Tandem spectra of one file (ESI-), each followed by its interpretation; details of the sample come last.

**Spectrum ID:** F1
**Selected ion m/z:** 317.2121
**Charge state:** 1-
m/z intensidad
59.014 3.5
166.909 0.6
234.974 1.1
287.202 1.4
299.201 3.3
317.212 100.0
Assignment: The ion is C20H29O3-. Confidence 1.00. Energy setting: 27.5.
Peak assignments: 59.014 C2H3O2- | 287.202 C19H27O2- | 299.201 C20H27O2- | 317.212 precursor

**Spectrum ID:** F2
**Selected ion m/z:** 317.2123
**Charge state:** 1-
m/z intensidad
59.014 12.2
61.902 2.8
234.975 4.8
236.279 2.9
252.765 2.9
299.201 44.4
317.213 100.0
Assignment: The ion is C20H29O3-. Confidence 0.99. Energy setting: 27.5.
Peak assignments: 59.014 C2H3O2- | 299.201 C20H27O2- | 317.213 precursor

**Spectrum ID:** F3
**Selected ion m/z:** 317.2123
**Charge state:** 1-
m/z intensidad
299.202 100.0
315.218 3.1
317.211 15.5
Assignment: The ion is C20H29O3-. Confidence 1.00. Energy setting: 27.5.
Peak assignments: 299.202 C20H27O2- | 317.211 precursor

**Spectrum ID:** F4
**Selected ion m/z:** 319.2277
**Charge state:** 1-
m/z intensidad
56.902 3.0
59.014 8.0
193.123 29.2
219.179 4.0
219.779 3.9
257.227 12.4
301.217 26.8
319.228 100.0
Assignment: The ion is C20H31O3-. Class: Fatty Acyls. Confidence 1.00. Energy setting: 27.5.
Peak assignments: 59.014 C2H3O2- | 193.123 C12H17O2- | 301.217 C20H29O2- | 319.228 precursor

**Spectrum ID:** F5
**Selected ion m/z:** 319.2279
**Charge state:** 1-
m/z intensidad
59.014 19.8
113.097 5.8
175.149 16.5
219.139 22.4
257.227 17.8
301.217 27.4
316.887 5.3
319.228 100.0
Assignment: The ion is C20H31O3-. Class: Fatty Acyls. Confidence 1.00. Energy setting: 27.5.
Peak assignments: 59.014 C2H3O2- | 113.097 C7H13O- | 175.149 C13H19- | 219.139 C14H19O2- | 257.227 C19H29- | 301.217 C20H29O2- | 319.228 precursor

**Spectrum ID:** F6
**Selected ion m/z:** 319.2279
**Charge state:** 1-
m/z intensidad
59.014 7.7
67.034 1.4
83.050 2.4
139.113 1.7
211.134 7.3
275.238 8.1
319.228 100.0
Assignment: The ion is C20H31O3-. Confidence 0.99. Energy setting: 27.5.
Peak assignments: 59.014 C2H3O2- | 83.050 C5H7O- | 139.113 C9H15O- | 211.134 C12H19O3- | 275.238 C19H31O- | 319.228 precursor

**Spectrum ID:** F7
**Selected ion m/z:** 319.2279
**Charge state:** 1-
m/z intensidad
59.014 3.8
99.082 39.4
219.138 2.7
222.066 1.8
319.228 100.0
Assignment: The ion is C20H31O3-. Confidence 1.00. Energy setting: 27.5.
Peak assignments: 59.014 C2H3O2- | 99.082 C6H11O- | 319.228 precursor

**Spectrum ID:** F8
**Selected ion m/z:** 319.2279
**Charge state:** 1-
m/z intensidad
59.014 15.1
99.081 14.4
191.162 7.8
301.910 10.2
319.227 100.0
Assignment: The ion is C20H31O3-. Confidence 1.00. Energy setting: 27.5.
Peak assignments: 59.014 C2H3O2- | 99.081 C6H11O- | 319.227 precursor

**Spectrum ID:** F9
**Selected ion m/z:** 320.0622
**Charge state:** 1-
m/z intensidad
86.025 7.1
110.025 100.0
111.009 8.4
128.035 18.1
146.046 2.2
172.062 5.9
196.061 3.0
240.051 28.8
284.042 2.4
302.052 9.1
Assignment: C11H14NO10-; most likely C11H15NO10 as [M-H]-. No structure assigned. Class: Carboxylic acids and derivatives. Confidence 1.00. Energy setting: 27.5.
Peak assignments: 86.025 C3H4NO2- | 110.025 C5H4NO2- | 111.009 C5H3O3- | 128.035 C5H6NO3- | 172.062 C7H10NO4- | 240.051 C10H10NO6- | 302.052 C11H12NO9-
Candidates for C11H15NO10 [M-H]-, with the chance of each: 0.47 O=C(O)CCC(NC(=O)CC(O)(CC(=O)O)C(=O)O)C(=O)O | 0.30 O=C(O)CCC(NC(=O)C(O)(CC(=O)O)CC(=O)O)C(=O)O | 0.23 none of these

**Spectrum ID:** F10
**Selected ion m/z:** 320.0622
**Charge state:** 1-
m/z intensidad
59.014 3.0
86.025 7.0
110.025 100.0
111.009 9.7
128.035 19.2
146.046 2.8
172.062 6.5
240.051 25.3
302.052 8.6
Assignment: C11H14NO10-; most likely C11H15NO10 as [M-H]-. No structure assigned. Class: Carboxylic acids and derivatives. Confidence 1.00. Energy setting: 27.5.
Peak assignments: 86.025 C3H4NO2- | 110.025 C5H4NO2- | 111.009 C5H3O3- | 128.035 C5H6NO3- | 172.062 C7H10NO4- | 240.051 C10H10NO6- | 302.052 C11H12NO9-
Candidates for C11H15NO10 [M-H]-, with the chance of each: 0.47 O=C(O)CCC(NC(=O)CC(O)(CC(=O)O)C(=O)O)C(=O)O | 0.30 O=C(O)CCC(NC(=O)C(O)(CC(=O)O)CC(=O)O)C(=O)O | 0.23 none of these

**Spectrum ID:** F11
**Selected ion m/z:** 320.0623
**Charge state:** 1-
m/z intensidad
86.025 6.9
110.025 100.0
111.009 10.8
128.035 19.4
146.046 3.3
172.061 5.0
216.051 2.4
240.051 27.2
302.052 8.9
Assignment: C11H14NO10-; most likely C11H15NO10 as [M-H]-. No structure assigned. Class: Carboxylic acids and derivatives. Confidence 1.00. Energy setting: 27.5.
Peak assignments: 86.025 C3H4NO2- | 110.025 C5H4NO2- | 111.009 C5H3O3- | 128.035 C5H6NO3- | 172.061 C7H10NO4- | 240.051 C10H10NO6- | 302.052 C11H12NO9-
Candidates for C11H15NO10 [M-H]-, with the chance of each: 0.47 O=C(O)CCC(NC(=O)CC(O)(CC(=O)O)C(=O)O)C(=O)O | 0.30 O=C(O)CCC(NC(=O)C(O)(CC(=O)O)CC(=O)O)C(=O)O | 0.23 none of these

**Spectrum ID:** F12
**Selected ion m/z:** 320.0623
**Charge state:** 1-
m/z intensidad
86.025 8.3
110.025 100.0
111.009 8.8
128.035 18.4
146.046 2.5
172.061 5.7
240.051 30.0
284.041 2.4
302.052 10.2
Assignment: C11H14NO10-; most likely C11H15NO10 as [M-H]-. No structure assigned. Class: Carboxylic acids and derivatives. Confidence 1.00. Energy setting: 27.5.
Peak assignments: 86.025 C3H4NO2- | 110.025 C5H4NO2- | 111.009 C5H3O3- | 128.035 C5H6NO3- | 240.051 C10H10NO6- | 302.052 C11H12NO9-
Candidates for C11H15NO10 [M-H]-, with the chance of each: 0.47 O=C(O)CCC(NC(=O)CC(O)(CC(=O)O)C(=O)O)C(=O)O | 0.30 O=C(O)CCC(NC(=O)C(O)(CC(=O)O)CC(=O)O)C(=O)O | 0.23 none of these

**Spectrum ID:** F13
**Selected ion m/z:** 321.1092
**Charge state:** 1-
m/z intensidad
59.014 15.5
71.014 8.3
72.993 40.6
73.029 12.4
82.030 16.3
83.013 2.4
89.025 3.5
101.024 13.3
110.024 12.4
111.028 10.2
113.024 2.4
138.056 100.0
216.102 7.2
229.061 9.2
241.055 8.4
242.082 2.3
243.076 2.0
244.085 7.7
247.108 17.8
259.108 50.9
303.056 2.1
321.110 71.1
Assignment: C15H17N2O6-; most likely C15H18N2O6 as [M-H]-. No structure assigned. Confidence 0.95. Energy setting: 27.5.
Peak assignments: 59.014 C2H3O2- | 71.014 C3H3O2- | 72.993 C2HO3- | 73.029 C3H5O2- | 82.030 C4H4NO- | 101.024 C4H5O3- | 110.024 C5H4NO2- | 138.056 C7H8NO2- | 259.108 C14H15N2O3- | 321.110 precursor

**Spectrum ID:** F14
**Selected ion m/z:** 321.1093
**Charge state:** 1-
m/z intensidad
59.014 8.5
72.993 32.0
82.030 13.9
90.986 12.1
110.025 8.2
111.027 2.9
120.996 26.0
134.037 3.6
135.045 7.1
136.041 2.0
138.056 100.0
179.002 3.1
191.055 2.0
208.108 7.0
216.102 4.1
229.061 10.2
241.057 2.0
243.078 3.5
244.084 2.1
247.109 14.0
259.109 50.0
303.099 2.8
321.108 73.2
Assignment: C15H17N2O6-; most likely C15H18N2O6 as [M-H]-. No structure assigned. Confidence 0.95. Energy setting: 27.5.
Peak assignments: 59.014 C2H3O2- | 72.993 C2HO3- | 82.030 C4H4NO- | 110.025 C5H4NO2- | 135.045 C8H7O2- | 138.056 C7H8NO2- | 229.061 C12H9N2O3- | 247.109 C13H15N2O3- | 259.109 C14H15N2O3- | 321.108 precursor

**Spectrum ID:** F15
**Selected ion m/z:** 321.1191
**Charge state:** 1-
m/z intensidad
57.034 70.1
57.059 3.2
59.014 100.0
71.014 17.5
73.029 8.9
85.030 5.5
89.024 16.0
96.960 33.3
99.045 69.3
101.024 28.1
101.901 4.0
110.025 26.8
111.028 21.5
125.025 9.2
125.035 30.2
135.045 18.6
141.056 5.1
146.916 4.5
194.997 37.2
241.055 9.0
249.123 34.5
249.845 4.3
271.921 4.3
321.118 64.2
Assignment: C13H21O9-; most likely C13H22O9 as [M-H]-. No structure assigned. Confidence 0.94. Energy setting: 27.5.
Peak assignments: 57.034 C3H5O- | 59.014 C2H3O2- | 71.014 C3H3O2- | 73.029 C3H5O2- | 85.030 C4H5O2- | 89.024 C3H5O3- | 99.045 C5H7O2- | 101.024 C4H5O3- | 125.025 C6H5O3- | 135.045 C8H7O2- | 141.056 C7H9O3- | 321.118 precursor

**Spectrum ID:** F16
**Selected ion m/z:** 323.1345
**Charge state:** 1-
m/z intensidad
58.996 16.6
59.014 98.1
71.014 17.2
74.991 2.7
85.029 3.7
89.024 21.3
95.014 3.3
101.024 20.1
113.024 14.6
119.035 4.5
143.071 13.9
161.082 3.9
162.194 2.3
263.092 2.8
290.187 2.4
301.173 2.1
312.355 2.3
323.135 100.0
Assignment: C13H23O9-; most likely C13H24O9 as [M-H]-. No structure assigned. Confidence 0.94. Energy setting: 27.5.
Peak assignments: 59.014 C2H3O2- | 71.014 C3H3O2- | 89.024 C3H5O3- | 101.024 C4H5O3- | 113.024 C5H5O3- | 119.035 C4H7O4- | 143.071 C7H11O3- | 323.135 precursor

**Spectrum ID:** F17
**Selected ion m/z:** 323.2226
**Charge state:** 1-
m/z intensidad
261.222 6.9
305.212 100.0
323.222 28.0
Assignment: C19H31O4-; most likely C19H32O4 as [M-H]-. No structure assigned. Confidence 0.91. Energy setting: 27.5.
Peak assignments: 305.212 C19H29O3- | 323.222 precursor
Candidates for C19H32O4 [M-H]-, with the chance of each: 0.16 CCCCCC=CCC1C(O)CC(=O)C1CCCCCC(=O)O | 0.13 CCCCCC=CCC1C2CC(OO2)C1CCCCCC(=O)O | 0.09 5-butyl-2-(7-carboxyheptyl)cyclohex-3-ene-1-carboxylic acid, CCCCC1C=CC(CCCCCCCC(=O)O)C(C(=O)O)C1 | 0.04 O=C(O)CCCCCCCC1=C(CCCCCCCC(=O)O)C1 (in silico) | 0.58 none of these

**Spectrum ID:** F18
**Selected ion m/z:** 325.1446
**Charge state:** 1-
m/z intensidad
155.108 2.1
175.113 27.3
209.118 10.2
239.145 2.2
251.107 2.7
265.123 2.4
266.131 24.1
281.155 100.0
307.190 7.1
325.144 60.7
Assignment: C20H21O4-; most likely C20H22O4 as [M-H]-. No structure assigned. Confidence 0.99. Energy setting: 27.5.
Peak assignments: 175.113 C12H15O- | 209.118 C12H17O3- | 266.131 C18H18O2-• | 281.155 C19H21O2- | 325.144 precursor
Candidates for C20H22O4 [M-H]-, with the chance of each: 0.43 triptonolide, CC(C)c1ccc2c(c1O)C(=O)CC1C3=C(CCC21C)C(=O)OC3 | 0.07 Triptoquinonide, CC(C)C1=CC(=O)C2=C(CCC3C4=C(CCC23C)C(=O)OC4)C1=O | 0.05 Libertellenone M, C=CC1(C)C=C2C(=O)C3=C4C(C)(CC=CC4(C)C2(O)CC1)C(=O)O3 | 0.45 none of these

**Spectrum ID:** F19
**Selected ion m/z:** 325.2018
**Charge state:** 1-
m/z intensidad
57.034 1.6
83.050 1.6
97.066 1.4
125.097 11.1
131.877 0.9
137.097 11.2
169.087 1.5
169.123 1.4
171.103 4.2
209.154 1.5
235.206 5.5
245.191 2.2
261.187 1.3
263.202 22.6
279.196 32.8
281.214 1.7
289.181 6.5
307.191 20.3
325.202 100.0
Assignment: The ion is C18H29O5-. Confidence 1.00. Energy setting: 27.5.
Peak assignments: 57.034 C3H5O- | 83.050 C5H7O- | 97.066 C6H9O- | 125.097 C8H13O- | 137.097 C9H13O- | 169.087 C9H13O3- | 169.123 C10H17O2- | 171.103 C9H15O3- | 235.206 C16H27O- | 245.191 C17H25O- | 263.202 C17H27O2- | 279.196 C17H27O3- | 281.214 C17H29O3- | 289.181 C18H25O3- | 307.191 C18H27O4- | 325.202 precursor

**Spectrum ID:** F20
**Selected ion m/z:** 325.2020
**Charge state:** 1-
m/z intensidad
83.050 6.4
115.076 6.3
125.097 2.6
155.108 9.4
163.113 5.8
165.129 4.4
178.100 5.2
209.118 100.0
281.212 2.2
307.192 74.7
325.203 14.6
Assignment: The ion is C18H29O5-. Confidence 1.00. Energy setting: 27.5.
Peak assignments: 83.050 C5H7O- | 115.076 C6H11O2- | 155.108 C9H15O2- | 163.113 C11H15O- | 165.129 C11H17O- | 209.118 C12H17O3- | 307.192 C18H27O4- | 325.203 precursor

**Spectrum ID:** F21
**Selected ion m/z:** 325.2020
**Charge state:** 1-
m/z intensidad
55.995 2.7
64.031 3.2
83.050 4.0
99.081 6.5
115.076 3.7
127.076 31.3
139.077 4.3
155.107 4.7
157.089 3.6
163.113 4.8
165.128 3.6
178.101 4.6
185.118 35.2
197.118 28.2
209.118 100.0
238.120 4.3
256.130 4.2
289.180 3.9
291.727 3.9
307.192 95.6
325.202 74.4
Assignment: The ion is C18H29O5-. Confidence 1.00. Energy setting: 27.5.
Peak assignments: 83.050 C5H7O- | 99.081 C6H11O- | 127.076 C7H11O2- | 139.077 C8H11O2- | 155.107 C9H15O2- | 163.113 C11H15O- | 185.118 C10H17O3- | 197.118 C11H17O3- | 209.118 C12H17O3- | 307.192 C18H27O4- | 325.202 precursor

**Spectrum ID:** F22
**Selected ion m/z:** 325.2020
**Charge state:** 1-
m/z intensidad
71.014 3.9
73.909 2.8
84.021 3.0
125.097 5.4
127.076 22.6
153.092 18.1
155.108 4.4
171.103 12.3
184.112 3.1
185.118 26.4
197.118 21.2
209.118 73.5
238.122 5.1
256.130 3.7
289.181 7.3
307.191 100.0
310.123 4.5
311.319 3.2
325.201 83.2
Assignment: The ion is C18H29O5-. Confidence 1.00. Energy setting: 27.5.
Peak assignments: 125.097 C8H13O- | 127.076 C7H11O2- | 153.092 C9H13O2- | 155.108 C9H15O2- | 171.103 C9H15O3- | 185.118 C10H17O3- | 197.118 C11H17O3- | 209.118 C12H17O3- | 289.181 C18H25O3- | 307.191 C18H27O4- | 325.201 precursor

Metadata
Species named by the depositors: Selaginella moellendorffii
Acquired on: Q Exactive
Data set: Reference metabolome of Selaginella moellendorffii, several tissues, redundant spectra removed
